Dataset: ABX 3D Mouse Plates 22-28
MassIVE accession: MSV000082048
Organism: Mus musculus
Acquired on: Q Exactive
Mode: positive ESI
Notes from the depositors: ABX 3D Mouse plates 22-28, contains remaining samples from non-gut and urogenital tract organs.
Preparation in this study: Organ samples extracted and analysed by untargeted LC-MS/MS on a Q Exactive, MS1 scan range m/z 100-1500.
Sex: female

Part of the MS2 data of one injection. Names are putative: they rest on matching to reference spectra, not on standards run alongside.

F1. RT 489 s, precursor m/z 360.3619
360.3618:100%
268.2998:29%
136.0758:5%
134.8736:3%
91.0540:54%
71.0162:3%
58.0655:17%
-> [M]+ of C25H46N: Cetalkonium, CCCCCCCCCCCCCCCC[N+](C)(C)Cc1ccccc1, or an isomer much like it. Confidence 0.97.
Peak assignments: 58.0655: C3H8N+ | 91.0540: C7H7+ | 268.2998: C18H38N+ | 360.3618: C25H46N+ (precursor)
Possible structures for C25H46N [M]+ (probability): 97% Cetalkonium, CCCCCCCCCCCCCCCC[N+](C)(C)Cc1ccccc1 | 3% none of these

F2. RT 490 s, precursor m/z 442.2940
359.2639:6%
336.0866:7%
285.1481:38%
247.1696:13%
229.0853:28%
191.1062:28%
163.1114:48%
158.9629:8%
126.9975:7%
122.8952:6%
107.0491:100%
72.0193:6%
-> Likely formula C27H36O4 ([M+NH4]+, ion C27H40NO4+). Confidence 0.95.
Peak assignments: 107.0491: C7H7O+ | 163.1114: C11H15O+ | 191.1062: C12H15O2+ | 229.0853: C14H13O3+ | 247.1696: C16H23O2+ | 285.1481: C18H21O3+

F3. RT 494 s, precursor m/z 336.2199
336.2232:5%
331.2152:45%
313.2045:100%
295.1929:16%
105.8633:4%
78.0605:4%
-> Unassigned.

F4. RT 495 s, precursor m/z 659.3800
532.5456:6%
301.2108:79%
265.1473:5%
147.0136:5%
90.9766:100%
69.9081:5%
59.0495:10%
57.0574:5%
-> No annotation.

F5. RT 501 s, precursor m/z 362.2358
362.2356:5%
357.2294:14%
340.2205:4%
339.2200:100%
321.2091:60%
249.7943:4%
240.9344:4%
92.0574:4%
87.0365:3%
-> No annotation.

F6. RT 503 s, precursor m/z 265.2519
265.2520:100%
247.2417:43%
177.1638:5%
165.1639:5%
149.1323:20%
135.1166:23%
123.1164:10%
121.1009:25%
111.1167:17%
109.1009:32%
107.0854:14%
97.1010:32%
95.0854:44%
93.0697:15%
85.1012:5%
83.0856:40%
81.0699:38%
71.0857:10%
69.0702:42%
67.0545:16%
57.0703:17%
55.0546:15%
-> The ion is C18H33O+. Confidence 1.00.
Peak assignments: 55.0546: C4H7+ | 57.0703: C4H9+ | 67.0545: C5H7+ | 69.0702: C5H9+ | 71.0857: C5H11+ | 81.0699: C6H9+ | 83.0856: C6H11+ | 85.1012: C6H13+ | 93.0697: C7H9+ | 95.0854: C7H11+ | 97.1010: C7H13+ | 107.0854: C8H11+ | 109.1009: C8H13+ | 111.1167: C8H15+ | 121.1009: C9H13+ | 123.1164: C9H15+ | 135.1166: C10H15+ | 149.1323: C11H17+ | 165.1639: C12H21+ | 177.1638: C13H21+ | 247.2417: C18H31+ | 265.2520: C18H33O+ (precursor)

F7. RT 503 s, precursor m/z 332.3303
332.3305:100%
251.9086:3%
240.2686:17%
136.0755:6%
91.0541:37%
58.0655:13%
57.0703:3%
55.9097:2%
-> [M]+ of C23H42N: Benzyl-dimethyl-tetradecylammonium, CCCCCCCCCCCCCC[N+](C)(C)Cc1ccccc1, or an isomer much like it. Likely class: Benzene and substituted derivatives. Confidence 0.95.
Peak assignments: 57.0703: C4H9+ | 58.0655: C3H8N+ | 91.0541: C7H7+ | 240.2686: C16H34N+ | 332.3305: C23H42N+ (precursor)
Possible structures for C23H42N [M]+ (probability): 95% Benzyl-dimethyl-tetradecylammonium, CCCCCCCCCCCCCC[N+](C)(C)Cc1ccccc1 | 5% none of these

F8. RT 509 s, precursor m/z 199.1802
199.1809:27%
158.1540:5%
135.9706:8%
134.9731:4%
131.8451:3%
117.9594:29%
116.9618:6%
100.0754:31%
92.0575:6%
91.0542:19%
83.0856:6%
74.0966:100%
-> Likely formula C11H22N2O ([M+H]+, ion C11H23N2O+). Confidence 0.95.
Peak assignments: 74.0966: C4H12N+ | 83.0856: C6H11+ | 91.0542: C7H7+ | 100.0754: C5H10NO+ | 158.1540: C9H20NO+ | 199.1809: C11H23N2O+ (precursor)
Possible structures for C11H22N2O [M+H]+ (probability): 38% 3-cyclohexyl-1,1-diethylurea, CCN(CC)C(=O)NC1CCCCC1 | 62% none of these

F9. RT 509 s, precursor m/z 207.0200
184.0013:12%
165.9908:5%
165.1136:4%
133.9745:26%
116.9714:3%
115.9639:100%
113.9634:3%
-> Not annotated.

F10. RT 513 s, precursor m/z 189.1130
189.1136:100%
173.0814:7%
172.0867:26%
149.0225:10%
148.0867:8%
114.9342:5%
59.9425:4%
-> The ion is C10H13N4+. Confidence 1.00.
Peak assignments: 148.0867: C8H10N3+ | 172.0867: C10H10N3+ | 173.0814: C9H9N4+ | 189.1136: C10H13N4+ (precursor)

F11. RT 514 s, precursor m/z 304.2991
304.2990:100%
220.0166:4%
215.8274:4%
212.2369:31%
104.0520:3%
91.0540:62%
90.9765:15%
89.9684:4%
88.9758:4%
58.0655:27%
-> [M]+ of C21H38N: Benzododecinium, CCCCCCCCCCCC[N+](C)(C)Cc1ccccc1, or an isomer much like it. Confidence 0.93.
Peak assignments: 58.0655: C3H8N+ | 91.0540: C7H7+ | 212.2369: C14H30N+ | 304.2990: C21H38N+ (precursor)
Possible structures for C21H38N [M]+ (probability): 47% Benzododecinium, CCCCCCCCCCCC[N+](C)(C)Cc1ccccc1 | 53% none of these

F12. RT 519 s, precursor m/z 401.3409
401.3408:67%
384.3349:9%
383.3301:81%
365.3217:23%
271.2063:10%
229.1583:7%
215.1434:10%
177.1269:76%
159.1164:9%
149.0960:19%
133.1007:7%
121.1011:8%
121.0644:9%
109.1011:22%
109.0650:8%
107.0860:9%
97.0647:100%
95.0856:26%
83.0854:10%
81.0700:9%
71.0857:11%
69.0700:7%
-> Formula C27H44O2, ion [M+H]+. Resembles 7-alpha-hydroxy-4-cholesten-3-one (C(CCC(C)C1CCC2C3C(O)CC4=CC(=O)CCC4(C)C3CCC12C)C(C)C) but not peak for peak; possibly an isomer. Could also be 7alpha-Hydroxy-4-cholesten-3-one (CC(C)CCCC(C)C1CCC2C3C(O)C=C4CC(=O)CCC4(C)C3CCC12C).
Peak assignments: 71.0857: C5H11+ | 81.0700: C6H9+ | 83.0854: C6H11+ | 95.0856: C7H11+ | 97.0647: C6H9O+ | 107.0860: C8H11+ | 109.1011: C8H13+ | 121.0644: C8H9O+ | 149.0960: C10H13O+ | 177.1269: C12H17O+ | 229.1583: C16H21O+ | 383.3301: C27H43O+ | 401.3408: C27H45O2+ (precursor)

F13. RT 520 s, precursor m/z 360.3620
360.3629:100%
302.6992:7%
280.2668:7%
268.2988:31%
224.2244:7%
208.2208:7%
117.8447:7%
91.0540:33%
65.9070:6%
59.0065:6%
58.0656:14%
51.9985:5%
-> Unknown.

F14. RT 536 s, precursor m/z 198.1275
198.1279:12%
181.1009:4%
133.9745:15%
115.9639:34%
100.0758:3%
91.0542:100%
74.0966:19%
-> The ion is C14H16N+. Confidence 0.97.
Peak assignments: 91.0542: C7H7+ | 198.1279: C14H16N+ (precursor)

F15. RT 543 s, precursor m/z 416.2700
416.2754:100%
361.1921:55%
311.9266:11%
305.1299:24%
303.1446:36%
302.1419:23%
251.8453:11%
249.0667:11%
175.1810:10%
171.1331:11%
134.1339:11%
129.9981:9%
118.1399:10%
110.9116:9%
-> Unassigned.

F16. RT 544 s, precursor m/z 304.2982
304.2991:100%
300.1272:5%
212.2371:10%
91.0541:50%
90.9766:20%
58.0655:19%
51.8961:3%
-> [M]+ of C21H38N: Benzododecinium, CCCCCCCCCCCC[N+](C)(C)Cc1ccccc1, or an isomer much like it. Confidence 0.93.
Peak assignments: 58.0655: C3H8N+ | 91.0541: C7H7+ | 212.2371: C14H30N+ | 304.2991: C21H38N+ (precursor)
Possible structures for C21H38N [M]+ (probability): 47% Benzododecinium, CCCCCCCCCCCC[N+](C)(C)Cc1ccccc1 | 53% none of these

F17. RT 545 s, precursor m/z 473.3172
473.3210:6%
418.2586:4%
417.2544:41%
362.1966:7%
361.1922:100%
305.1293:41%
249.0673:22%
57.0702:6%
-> Likely formula C29H45O3P ([M+H]+, ion C29H46O3P+). Confidence 0.93.
Peak assignments: 57.0702: C4H9+ | 249.0673: C13H14O3P+ | 305.1293: C17H22O3P+ | 361.1922: C21H30O3P+ | 417.2544: C25H38O3P+ | 473.3210: C29H46O3P+ (precursor)
Possible structures for C29H45O3P [M+H]+ (probability): 25% CC(C)(C)c1ccc(OP(C)(=O)Oc2ccc(C(C)(C)C)cc2C(C)(C)C)c(C(C)(C)C)c1 | 14% bis(2,4-ditert-butylphenyl) methyl phosphite, COP(Oc1ccc(C(C)(C)C)cc1C(C)(C)C)Oc1ccc(C(C)(C)C)cc1C(C)(C)C | 11% Cc1cc(C(C)(C)C)c(OP(O)Oc2ccc(C(C)(C)C)cc2C(C)(C)C)c(C(C)(C)C)c1 | 50% none of these

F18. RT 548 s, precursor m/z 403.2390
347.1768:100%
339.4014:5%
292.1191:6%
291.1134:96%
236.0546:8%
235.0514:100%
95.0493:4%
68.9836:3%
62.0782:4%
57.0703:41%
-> Likely formula C24H35O3P ([M+H]+, ion C24H36O3P+). Likely class: Benzene and substituted derivatives. Confidence 0.97.
Peak assignments: 57.0703: C4H9+ | 235.0514: C12H12O3P+ | 291.1134: C16H20O3P+ | 347.1768: C20H28O3P+
Possible structures for C24H35O3P [M+H]+ (probability): 12% CC(C)(C)c1ccc(OP(O)Oc2ccc(C(C)(C)C)cc2C(C)(C)C)cc1 | 9% CC(C)(C)c1ccc(OP(O)Oc2ccccc2C(C)(C)C)c(C(C)(C)C)c1 | 4% CCCCOP(Oc1ccc(C(C)(C)C)cc1)Oc1ccc(C(C)(C)C)cc1 (in silico) | 75% none of these

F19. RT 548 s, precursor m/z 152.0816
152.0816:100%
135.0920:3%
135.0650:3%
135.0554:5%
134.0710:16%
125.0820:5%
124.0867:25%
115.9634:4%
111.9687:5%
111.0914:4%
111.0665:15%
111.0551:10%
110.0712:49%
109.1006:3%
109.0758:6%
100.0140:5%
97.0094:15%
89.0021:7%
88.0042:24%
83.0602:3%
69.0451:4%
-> The ion is C7H10N3O+. Confidence 0.98.
Peak assignments: 69.0451: C3H5N2+ | 83.0602: C4H7N2+ | 109.0758: C6H9N2+ | 110.0712: C5H8N3+ | 111.0551: C5H7N2O+ | 124.0867: C6H10N3+ | 134.0710: C7H8N3+ | 135.0554: C7H7N2O+ | 152.0816: C7H10N3O+ (precursor)

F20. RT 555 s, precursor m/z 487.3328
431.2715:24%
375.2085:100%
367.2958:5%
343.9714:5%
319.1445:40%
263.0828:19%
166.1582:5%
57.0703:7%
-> Likely formula C30H47O3P ([M+H]+, ion C30H48O3P+). Confidence 0.98.
Peak assignments: 57.0703: C4H9+ | 263.0828: C14H16O3P+ | 319.1445: C18H24O3P+ | 375.2085: C22H32O3P+ | 431.2715: C26H40O3P+
Possible structures for C30H47O3P [M+H]+ (probability): 8% CCP(=O)(Oc1ccc(C(C)(C)C)cc1C(C)(C)C)Oc1ccc(C(C)(C)C)cc1C(C)(C)C (in silico) | 6% bis(2,4-ditert-butyl-6-methylphenyl) hydrogen phosphite, Cc1cc(C(C)(C)C)cc(C(C)(C)C)c1OP(O)Oc1c(C)cc(C(C)(C)C)cc1C(C)(C)C | 4% bis(2,4-ditert-butylphenyl) ethyl phosphite, CCOP(Oc1ccc(C(C)(C)C)cc1C(C)(C)C)Oc1ccc(C(C)(C)C)cc1C(C)(C)C | 4% bis(2,6-ditert-butyl-4-methylphenyl) hydrogen phosphite, Cc1cc(C(C)(C)C)c(OP(O)Oc2c(C(C)(C)C)cc(C)cc2C(C)(C)C)c(C(C)(C)C)c1 | 78% none of these

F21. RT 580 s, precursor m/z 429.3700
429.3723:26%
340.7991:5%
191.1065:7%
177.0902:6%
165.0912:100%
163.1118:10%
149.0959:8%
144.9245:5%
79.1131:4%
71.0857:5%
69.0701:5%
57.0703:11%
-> The ion is C29H49O2+. Confidence 0.98.
Peak assignments: 57.0703: C4H9+ | 69.0701: C5H9+ | 71.0857: C5H11+ | 149.0959: C10H13O+ | 163.1118: C11H15O+ | 165.0912: C10H13O2+ | 177.0902: C11H13O2+ | 191.1065: C12H15O2+ | 429.3723: C29H49O2+ (precursor)
Possible structures for C29H48O2 [M+H]+ (probability): 26% Cc1c(C)c2c(c(C)c1O)CCC(C)(C=CCC(C)CCCC(C)CCCC(C)C)O2 | 74% none of these

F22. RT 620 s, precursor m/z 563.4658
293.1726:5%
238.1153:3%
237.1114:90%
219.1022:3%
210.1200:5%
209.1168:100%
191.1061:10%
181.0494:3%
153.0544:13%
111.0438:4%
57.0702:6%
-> The ion is C35H63O5+. Confidence 0.98.
Peak assignments: 57.0702: C4H9+ | 111.0438: C6H7O2+ | 153.0544: C8H9O3+ | 191.1061: C12H15O2+ | 209.1168: C12H17O3+ | 237.1114: C13H17O4+

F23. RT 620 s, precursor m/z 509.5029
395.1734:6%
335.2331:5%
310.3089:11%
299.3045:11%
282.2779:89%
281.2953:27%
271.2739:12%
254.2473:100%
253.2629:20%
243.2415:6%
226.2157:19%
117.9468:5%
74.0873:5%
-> Likely formula C32H64N2O2 ([M+H]+, ion C32H65N2O2+). Confidence 0.93.
Peak assignments: 226.2157: C14H28NO+ | 253.2629: C16H33N2+ | 254.2473: C16H32NO+ | 271.2739: C16H35N2O+ | 281.2953: C18H37N2+ | 282.2779: C18H36NO+ | 299.3045: C18H39N2O+ | 310.3089: C20H40NO+
Possible structures for C32H64N2O2 [M+H]+ (probability): 50% N-[2-(tetradecanoylamino)ethyl]hexadecanamide, CCCCCCCCCCCCCCCC(=O)NCCNC(=O)CCCCCCCCCCCCC | 50% none of these

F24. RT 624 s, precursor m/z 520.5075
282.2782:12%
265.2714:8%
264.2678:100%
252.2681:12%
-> [M+H-H2O]+ of Cer 18:1;O2/16:0, C34H67NO3 (rule-based lipid annotation).
Peak assignments: 252.2681: C17H34N+ | 264.2678: C18H34N+ | 282.2782: C18H36NO+

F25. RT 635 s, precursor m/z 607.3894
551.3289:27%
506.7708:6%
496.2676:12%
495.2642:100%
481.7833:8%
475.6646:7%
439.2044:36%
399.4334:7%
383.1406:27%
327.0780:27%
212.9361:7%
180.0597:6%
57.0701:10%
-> Likely formula C38H55O4P ([M+H]+, ion C38H56O4P+). Confidence 0.95.
Peak assignments: 57.0701: C4H9+ | 327.0780: C18H16O4P+ | 383.1406: C22H24O4P+ | 495.2642: C30H40O4P+ | 551.3289: C34H48O4P+
Possible structures for C38H55O4P [M+H]+ (probability): 15% CC(C)(C)c1ccc(OP(=O)(Oc2ccc(C(C)(C)C)cc2C(C)(C)C)Oc2ccc(C(C)(C)C)cc2C(C)(C)C)cc1 (in silico) | 14% (2-tert-butylphenyl) bis(2,4-ditert-butylphenyl) phosphate, CC(C)(C)c1ccc(OP(=O)(Oc2ccccc2C(C)(C)C)Oc2ccc(C(C)(C)C)cc2C(C)(C)C)c(C(C)(C)C)c1 | 71% none of these
